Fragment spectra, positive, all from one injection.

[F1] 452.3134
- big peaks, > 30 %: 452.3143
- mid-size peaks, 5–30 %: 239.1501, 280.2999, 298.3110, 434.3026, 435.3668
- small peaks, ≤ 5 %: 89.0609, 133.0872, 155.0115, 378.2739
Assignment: Lipid LPE O-17:1 (C22H46NO6P, [M+H]+); chains and positions are not fixed. Confidence 0.93. tR 2.4 min.
Peaks: 155.0115 = C3H8O5P+; 280.2999 = C19H38N+ (loss of C3H9O6P); 298.3110 = C19H40NO+ (loss of C3H7O5P); 434.3026 = C22H45NO5P+ (loss of H2O); 452.3143 = C22H47NO6P+ (precursor)

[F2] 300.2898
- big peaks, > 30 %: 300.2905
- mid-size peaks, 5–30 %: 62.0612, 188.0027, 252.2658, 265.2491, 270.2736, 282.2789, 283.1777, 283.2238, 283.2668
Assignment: Level 3: NAE 16:0 | C18H37NO2 | [M+H]+. tR 2.4 min.
Peaks: 62.0612 = C2H8NO+; 282.2789 = C18H36NO+ (loss of H2O); 300.2905 = C18H38NO2+ (precursor)

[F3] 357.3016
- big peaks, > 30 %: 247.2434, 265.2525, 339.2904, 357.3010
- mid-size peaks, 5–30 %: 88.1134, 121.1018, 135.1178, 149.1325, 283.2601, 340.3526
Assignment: Lipid MG 18:1 (C21H40O4, [M+H]+); chains and positions are not fixed. Confidence 0.94. tR 2.8 min.
Peaks: 121.1018 = C9H13+; 135.1178 = C10H15+; 149.1325 = C11H17+; 247.2434 = C18H31+ (loss of C3H10O4); 265.2525 = C18H33O+ (loss of C3H8O3); 339.2904 = C21H39O3+ (loss of H2O); 357.3010 = C21H41O4+ (precursor)

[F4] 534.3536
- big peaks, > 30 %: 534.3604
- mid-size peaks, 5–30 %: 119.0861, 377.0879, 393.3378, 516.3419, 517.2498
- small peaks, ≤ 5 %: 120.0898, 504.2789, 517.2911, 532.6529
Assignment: Level 3: LPE 22:2 | C27H52NO7P | [M+H]+. tR 2.9 min.
Peaks: 119.0861 = C9H11+; 393.3378 = C25H45O3+ (loss of C2H8NO4P); 516.3419 = C27H51NO6P+ (loss of H2O); 534.3604 = C27H53NO7P+ (precursor)

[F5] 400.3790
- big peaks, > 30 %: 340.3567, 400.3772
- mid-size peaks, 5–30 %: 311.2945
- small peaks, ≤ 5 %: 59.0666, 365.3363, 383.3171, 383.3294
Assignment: Ion formula C24H50NO3+; adduct and structure open. Confidence 0.95. tR 3.2 min.
Peaks: 311.2945 = C20H39O2+ (loss of C4H11NO); 340.3567 = C22H46NO+ (loss of C2H4O2); 400.3772 = C24H50NO3+ (precursor)

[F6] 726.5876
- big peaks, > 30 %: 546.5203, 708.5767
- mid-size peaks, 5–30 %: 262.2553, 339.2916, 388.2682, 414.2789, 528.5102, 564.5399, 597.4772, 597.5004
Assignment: Likely formula C42H79NO8 ([M+H]+, ion C42H80NO8+). Confidence 0.94. tR 5.2 min.
Peaks: 339.2916 = C21H39O3+; 388.2682 = C20H38NO6+; 546.5203 = C40H66+•; 597.4772 = C35H65O7+ (loss of C7H15NO); 708.5767 = C42H78NO7+ (loss of H2O)

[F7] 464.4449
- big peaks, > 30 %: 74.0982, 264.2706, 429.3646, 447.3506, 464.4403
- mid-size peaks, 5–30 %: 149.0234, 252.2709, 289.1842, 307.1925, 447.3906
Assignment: Level 4: C30H58NO2+. tR 5.6 min.
Peaks: 264.2706 = C18H34N+

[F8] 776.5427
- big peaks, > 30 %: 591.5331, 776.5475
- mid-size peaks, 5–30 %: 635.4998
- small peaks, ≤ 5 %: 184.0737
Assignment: PS 35:1, C41H78NO10P, [M+H]+; phosphatidylserine by its class-specific fragments. tR 6.1 min.
Peaks: 591.5331 = C38H71O4+ (loss of C3H8NO6P); 635.4998 = C35H72O7P+ (loss of C6H7NO3); 776.5475 = C41H79NO10P+ (precursor)

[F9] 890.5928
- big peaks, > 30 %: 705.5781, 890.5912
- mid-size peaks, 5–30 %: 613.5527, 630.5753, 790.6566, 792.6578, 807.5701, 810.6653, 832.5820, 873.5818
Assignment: Lipid: PS 44:7 (C50H84NO10P, [M+H]+). tR 6.3 min.
Peaks: 613.5527 = C41H73O3+; 832.5820 = C48H83NO8P+ (loss of C2H2O2); 890.5912 = C50H85NO10P+ (precursor)

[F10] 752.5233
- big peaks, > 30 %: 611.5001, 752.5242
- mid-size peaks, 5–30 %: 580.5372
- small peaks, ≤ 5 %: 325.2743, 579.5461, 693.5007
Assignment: [M+H]+ of PE 37:5, C42H74NO8P (rule-based lipid annotation). tR 6.3 min.
Peaks: 325.2743 = C20H37O3+; 752.5242 = C42H75NO8P+ (precursor)

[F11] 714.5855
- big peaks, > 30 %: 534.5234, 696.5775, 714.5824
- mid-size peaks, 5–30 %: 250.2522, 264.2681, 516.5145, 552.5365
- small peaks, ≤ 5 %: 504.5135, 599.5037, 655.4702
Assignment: [M+H]+ of C41H79NO8. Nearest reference: HexCer 18:1;O2/17:0; the fit is partial. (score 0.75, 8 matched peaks). tR 6.5 min.
Peaks: 264.2681 = C18H34N+; 504.5135 = C34H66NO+; 516.5145 = C35H66NO+ (loss of C6H14O7); 534.5234 = C35H68NO2+ (loss of C6H12O6); 696.5775 = C41H78NO7+ (loss of H2O); 714.5824 = C41H80NO8+ (precursor)

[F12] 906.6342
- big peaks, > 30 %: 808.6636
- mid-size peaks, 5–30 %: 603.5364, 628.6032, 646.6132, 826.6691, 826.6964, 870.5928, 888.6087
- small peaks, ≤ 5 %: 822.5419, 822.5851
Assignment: Likely formula C48H91NO12S ([M+H]+, ion C48H92NO12S+). Class: Sphingolipids. Confidence 0.95. tR 6.6 min.
Peaks: 646.6132 = C42H80NO3+; 808.6636 = C48H90NO8+ (loss of H2O4S); 822.5419 = C42H80NO12S+ (loss of C6H12)

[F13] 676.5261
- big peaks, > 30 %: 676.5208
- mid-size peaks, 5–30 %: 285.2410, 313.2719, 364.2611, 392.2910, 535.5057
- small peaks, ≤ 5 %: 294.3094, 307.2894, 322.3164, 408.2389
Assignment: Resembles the [M+H]+ spectrum of PE O-36:2 (m/z 730.5745); the precursor differs by -C4H6. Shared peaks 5, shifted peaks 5. Likely C37H74NO7P, observed as [M+H]+. The link is tentative. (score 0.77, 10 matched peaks). tR 7.2 min.
Peaks: 285.2410 = C17H33O3+; 313.2719 = C19H37O3+; 392.2910 = C20H43NO4P+; 535.5057 = C35H67O3+ (loss of C2H8NO4P); 676.5208 = C37H75NO7P+ (precursor)

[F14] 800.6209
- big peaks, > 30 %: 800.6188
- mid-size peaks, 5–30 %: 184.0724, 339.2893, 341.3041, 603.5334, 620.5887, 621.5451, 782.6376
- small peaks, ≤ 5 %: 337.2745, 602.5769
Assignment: Formula only (level 4): ion C45H86NO10+; adduct uncertain. tR 7.3 min.
Peaks: 184.0724 = C9H12O4+•; 337.2745 = C21H37O3+; 339.2893 = C21H39O3+; 341.3041 = C21H41O3+; 602.5769 = C36H76NO5+ (loss of C9H10O5); 603.5334 = C39H71O4+ (loss of C6H15NO6); 620.5887 = C44H76O+•; 621.5451 = C39H73O5+ (loss of C6H13NO5); 800.6188 = C45H86NO10+ (precursor)

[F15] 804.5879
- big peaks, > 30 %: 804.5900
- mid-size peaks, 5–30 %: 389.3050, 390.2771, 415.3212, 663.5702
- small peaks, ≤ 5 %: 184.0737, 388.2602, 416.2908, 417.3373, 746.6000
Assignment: Ion formula C47H83NO7P+; adduct and structure open. Confidence 0.97. tR 7.4 min.
Peaks: 184.0737 = C5H15NO4P+; 388.2602 = C20H39NO4P+; 389.3050 = C25H41O3+; 415.3212 = C27H43O3+; 416.2908 = C22H43NO4P+; 417.3373 = C27H45O3+; 746.6000 = C46H83O5P+•; 804.5900 = C47H83NO7P+ (precursor)

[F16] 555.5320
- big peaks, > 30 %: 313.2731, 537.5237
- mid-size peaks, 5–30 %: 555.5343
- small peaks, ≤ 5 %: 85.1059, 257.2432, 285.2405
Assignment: Ion formula C35H71O4+; adduct and structure open. Confidence 1.00. tR 7.5 min.
Peaks: 313.2731 = C19H37O3+; 537.5237 = C35H69O3+ (loss of H2O); 555.5343 = C35H71O4+ (precursor)

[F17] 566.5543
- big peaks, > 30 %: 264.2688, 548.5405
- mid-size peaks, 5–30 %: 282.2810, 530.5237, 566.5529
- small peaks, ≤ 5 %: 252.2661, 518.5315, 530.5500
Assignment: Likely formula C36H71NO3 ([M+H]+, ion C36H72NO3+). Class: Sphingolipids. Confidence 0.97. tR 7.5 min.
Peaks: 264.2688 = C18H34N+; 282.2810 = C18H36NO+; 548.5405 = C36H70NO2+ (loss of H2O); 566.5529 = C36H72NO3+ (precursor)

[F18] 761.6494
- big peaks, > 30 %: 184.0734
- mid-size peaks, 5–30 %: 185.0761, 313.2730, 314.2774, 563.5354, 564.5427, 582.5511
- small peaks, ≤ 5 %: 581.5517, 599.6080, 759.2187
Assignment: Fragments are those of a sphingomyelin. Mass fits SM 38:0;O2, C43H89N2O6P, as [M+H]+. Sum composition; the individual chains are not resolved. tR 7.5 min.
Peaks: 184.0734 = C5H15NO4P+; 313.2730 = C19H37O3+; 599.6080 = C37H79N2O3+ (loss of C6H11O3P)

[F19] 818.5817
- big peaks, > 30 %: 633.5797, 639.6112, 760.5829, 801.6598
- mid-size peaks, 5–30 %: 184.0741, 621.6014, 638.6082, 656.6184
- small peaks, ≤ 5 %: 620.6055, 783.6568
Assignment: Likely formula C44H84NO10P ([M+H]+, ion C44H85NO10P+). Class: Glycerophospholipids. Confidence 0.97. tR 7.6 min.
Peaks: 184.0741 = C5H15NO4P+; 633.5797 = C41H77O4+ (loss of C3H8NO6P); 638.6082 = C40H80NO4+ (loss of C4H5O6P); 656.6184 = C40H82NO5+ (loss of C4H3O5P); 760.5829 = C42H83NO8P+ (loss of C2H2O2)

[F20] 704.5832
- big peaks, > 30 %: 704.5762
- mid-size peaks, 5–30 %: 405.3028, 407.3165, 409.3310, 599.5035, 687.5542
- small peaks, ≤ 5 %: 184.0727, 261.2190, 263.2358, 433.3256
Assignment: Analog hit: DG 36:4 | [M+NH4]+ | delta +70.0419 | +C4H6O. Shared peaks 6, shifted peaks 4. That gives C43H74O6 ([M+NH4]+). Treat the relationship as a lead only. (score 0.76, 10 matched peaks). tR 8.3 min.
Peaks: 263.2358 = C18H31O+; 405.3028 = C25H41O4+; 407.3165 = C25H43O4+; 409.3310 = C25H45O4+; 599.5035 = C39H67O4+ (loss of C4H11NO2); 687.5542 = C43H75O6+ (loss of NH3); 704.5762 = C43H78NO6+ (precursor)

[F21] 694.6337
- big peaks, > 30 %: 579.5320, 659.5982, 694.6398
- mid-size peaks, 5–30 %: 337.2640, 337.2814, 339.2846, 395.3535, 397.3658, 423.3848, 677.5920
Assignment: Likely formula C43H80O5 ([M+NH4]+, ion C43H84NO5+). Class: Glycerolipids. Confidence 0.96. tR 9.0 min.
Peaks: 395.3535 = C25H47O3+; 397.3658 = C25H49O3+; 423.3848 = C27H51O3+; 579.5320 = C37H71O4+ (loss of C6H13NO); 659.5982 = C43H79O4+ (loss of H2O + NH3); 694.6398 = C43H84NO5+ (precursor)

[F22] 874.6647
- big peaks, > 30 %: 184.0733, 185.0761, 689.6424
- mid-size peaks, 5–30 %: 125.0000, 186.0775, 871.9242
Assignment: [M+H]+ of PC O-44:7, C52H92NO7P (rule-based lipid annotation). tR 9.1 min.
Peaks: 125.0000 = C2H6O4P+; 184.0733 = C5H15NO4P+; 689.6424 = C45H85O4+ (loss of C7H8NO3P)

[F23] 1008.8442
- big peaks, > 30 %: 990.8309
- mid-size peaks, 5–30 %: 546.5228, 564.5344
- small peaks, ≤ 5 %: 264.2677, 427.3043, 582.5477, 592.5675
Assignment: Likely formula C60H113NO10 ([M+H]+, ion C60H114NO10+). Confidence 0.98. tR 9.2 min.
Peaks: 564.5344 = C36H70NO3+; 990.8309 = C60H112NO9+ (loss of H2O)
Chance of each structure for C60H113NO10 [M+H]+: CCCCCCC=CCCCCCCCCCC(=O)OC1C(OCC(NC(=O)C(O)CCCCCCCCCCCCCCCC)C(O)C=CCCCCCCCCCCCCC)OC(CO)C(O)C1O (50%); none of these (50%)

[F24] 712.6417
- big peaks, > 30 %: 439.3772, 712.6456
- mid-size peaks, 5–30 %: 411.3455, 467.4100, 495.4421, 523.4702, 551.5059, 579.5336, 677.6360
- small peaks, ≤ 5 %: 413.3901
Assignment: Ion formula C43H86NO6+; adduct and structure open. Class: Glycerolipids. Confidence 1.00. tR 9.5 min.
Peaks: 411.3455 = C25H47O4+; 439.3772 = C27H51O4+; 467.4100 = C29H55O4+; 495.4421 = C31H59O4+; 523.4702 = C33H63O4+ (loss of C10H23NO2); 551.5059 = C35H67O4+ (loss of C8H19NO2); 579.5336 = C37H71O4+ (loss of C6H15NO2); 712.6456 = C43H86NO6+ (precursor)

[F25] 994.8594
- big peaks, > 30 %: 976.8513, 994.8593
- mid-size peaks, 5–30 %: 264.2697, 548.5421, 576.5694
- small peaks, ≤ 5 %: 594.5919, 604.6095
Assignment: Likely formula C60H115NO9 ([M+H]+, ion C60H116NO9+). Confidence 0.91. tR 9.7 min.
Peaks: 264.2697 = C18H34N+; 548.5421 = C36H70NO2+; 576.5694 = C38H74NO2+; 976.8513 = C60H114NO8+ (loss of H2O); 994.8593 = C60H116NO9+ (precursor)
Chance of each structure for C60H115NO9 [M+H]+: CCCCCCCCCCCCCC=CC(O)C(COC1OC(CO)C(O)C(O)C1OC(=O)CCCCCCCCCCCCCCC)NC(=O)CCCCCCCCCCCCCCCCCCC (in silico) (17%); CCCCCCCCCCCCCC=CC(O)C(COC1OC(COC(=O)CCCCCCCCCCCCCCC)C(O)C(O)C1O)NC(=O)CCCCCCCCCCCCCCCCCCC (in silico) (4%); none of these (79%)

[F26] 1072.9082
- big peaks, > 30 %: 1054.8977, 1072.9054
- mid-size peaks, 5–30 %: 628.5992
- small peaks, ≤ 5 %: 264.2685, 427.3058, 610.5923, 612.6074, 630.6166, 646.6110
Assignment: Lipid HexCer 60:5;O3 (C66H121NO9, [M+H]+); chains and positions are not fixed. Confidence 0.92. tR 9.8 min.
Peaks: 264.2685 = C18H34N+; 427.3058 = C24H43O6+; 630.6166 = C42H80NO2+; 646.6110 = C42H80NO3+; 1054.8977 = C66H120NO8+ (loss of H2O); 1072.9054 = C66H122NO9+ (precursor)

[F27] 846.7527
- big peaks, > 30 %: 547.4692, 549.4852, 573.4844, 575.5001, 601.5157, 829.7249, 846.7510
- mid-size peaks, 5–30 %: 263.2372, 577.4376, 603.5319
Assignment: Ion formula C53H100NO6+; adduct and structure open. Confidence 1.00. tR 10.2 min.
Peaks: 263.2372 = C18H31O+; 547.4692 = C35H63O4+; 549.4852 = C35H65O4+; 573.4844 = C37H65O4+; 575.5001 = C37H67O4+; 601.5157 = C39H69O4+; 603.5319 = C39H71O4+; 829.7249 = C53H97O6+ (loss of NH3); 846.7510 = C53H100NO6+ (precursor)

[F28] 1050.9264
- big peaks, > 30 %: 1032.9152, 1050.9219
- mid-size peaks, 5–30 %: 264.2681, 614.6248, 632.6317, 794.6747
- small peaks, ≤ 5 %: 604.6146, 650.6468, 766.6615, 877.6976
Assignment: Likely formula C64H123NO9 ([M+H]+, ion C64H124NO9+). Confidence 0.93. tR 10.2 min.
Peaks: 264.2681 = C18H34N+; 614.6248 = C42H80NO+; 632.6317 = C42H82NO2+; 650.6468 = C42H84NO3+; 1032.9152 = C64H122NO8+ (loss of H2O); 1050.9219 = C64H124NO9+ (precursor)
Chance of each structure for C64H123NO9 [M+H]+: CCCCCCCCCCCCCC=CC(O)C(COC1OC(CO)C(O)C(O)C1OC(=O)CCCCCCCCCCCCCCC)NC(=O)CCCCCCCCCCCCCCCCCCCCCCC (in silico) (17%); CCCCCCCCCCCCCC=CC(O)C(COC1OC(COC(=O)CCCCCCCCCCCCCCC)C(O)C(O)C1O)NC(=O)CCCCCCCCCCCCCCCCCCCCCCC (in silico) (7%); none of these (76%)

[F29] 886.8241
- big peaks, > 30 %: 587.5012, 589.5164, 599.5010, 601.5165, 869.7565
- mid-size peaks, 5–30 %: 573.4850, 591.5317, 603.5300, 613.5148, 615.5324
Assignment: Formula only (level 4): C57H104O5, [M+NH4]+. tR 10.4 min.
Peaks: 573.4850 = C37H65O4+; 587.5012 = C38H67O4+; 589.5164 = C38H69O4+; 591.5317 = C38H71O4+; 601.5165 = C39H69O4+; 615.5324 = C40H71O4+

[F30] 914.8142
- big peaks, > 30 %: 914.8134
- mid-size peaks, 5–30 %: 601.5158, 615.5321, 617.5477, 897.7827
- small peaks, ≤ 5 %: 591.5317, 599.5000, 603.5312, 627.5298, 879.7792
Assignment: Ion formula C58H108NO6+; adduct and structure open. Confidence 1.00. tR 10.6 min.
Peaks: 591.5317 = C38H71O4+; 599.5000 = C39H67O4+; 601.5158 = C39H69O4+; 603.5312 = C39H71O4+; 615.5321 = C40H71O4+; 617.5477 = C40H73O4+; 879.7792 = C58H103O5+ (loss of H2O + NH3); 914.8134 = C58H108NO6+ (precursor)

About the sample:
Species: Mus musculus
Study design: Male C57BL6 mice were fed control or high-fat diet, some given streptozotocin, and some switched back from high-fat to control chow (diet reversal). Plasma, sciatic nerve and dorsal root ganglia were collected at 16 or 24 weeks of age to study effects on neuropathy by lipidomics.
Run details: strain: C57BL/6; treatment: high-fat diet plus streptozotocin, diet reversed to control; material: sciatic nerve; time: 24 weeks of age
Title: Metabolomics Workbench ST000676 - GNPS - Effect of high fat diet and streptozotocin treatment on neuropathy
